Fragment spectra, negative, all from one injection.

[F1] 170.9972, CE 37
62.982:9 96.960:83[HO4S- loss of C3H6O2] 106.053:8 108.086:9 170.998:100[C3H7O6S- precursor]
Best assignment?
Composition C3H7O6S-; not identified further. Confidence 0.93. tR 3081 s.

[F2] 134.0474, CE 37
92.025:6[C4H2N3- loss of CH2N2] 107.037:24[C4H3N4- loss of HCN] 134.048:100[C5H4N5- precursor]
What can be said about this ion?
Adenine, Nc1nc[nH]c2ncnc1-2; C5H5N5, [M-H]-. No standard was run. Confidence 0.95. tR 2998 s.
Structure candidates for C5H5N5 [M-H]-, most likely first: Adenine, Nc1nc[nH]c2ncnc1-2 (0.95); none of these (0.05)

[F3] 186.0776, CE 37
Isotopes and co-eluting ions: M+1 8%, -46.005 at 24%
74.025:100[C2H4NO2-] 126.905:73 173.009:21
Identity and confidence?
Composition C8H12NO4-; not identified further. Class: Carboxylic acids and derivatives. Confidence 0.96. tR 3322 s.

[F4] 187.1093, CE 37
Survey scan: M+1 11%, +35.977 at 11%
59.014:32[C2H3O2-] 74.025:100[C2H4NO2-] 101.072:48[C4H9N2O- loss of C4H6O2] 129.045:21
Identity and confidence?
Ion C8H15N2O3-, likely [M-H]- of C8H16N2O3; structure open. Class: Carboxylic acids and derivatives. Confidence 0.98. tR 3148 s.

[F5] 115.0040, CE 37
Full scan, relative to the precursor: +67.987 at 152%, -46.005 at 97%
50.069:6 54.963:6 58.920:7 61.905:6 68.996:7 71.014:100[C3H3O2- loss of CO2] 71.907:6 72.970:6 75.006:6 75.013:6 79.069:7 81.991:7 82.100:6 82.969:6 85.884:6 85.913:6 97.896:7 106.095:6 111.034:6
Identity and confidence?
Composition C4H3O4-; not identified further. Confidence 0.99. tR 2979 s.

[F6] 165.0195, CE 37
61.085:7 61.994:6 109.860:6 121.030:100[C7H5O2- loss of CO2] 165.020:14[C8H5O4- precursor]
Which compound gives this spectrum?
Ion C8H5O4-, likely [M-H]- of C8H6O4; structure open. Confidence 0.96. tR 3040 s.

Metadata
Source: Mus musculus
Acquired on: Thermo Q Exactive Plus Orbitrap
Treatment: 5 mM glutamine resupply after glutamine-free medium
Genotype: wild type
Material: primary hepatocytes
Time: 60 min after glutamine
Sample: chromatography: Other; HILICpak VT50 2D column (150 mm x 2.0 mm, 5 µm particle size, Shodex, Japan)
Project: GLS2KO vs WT mouse hepatocytes
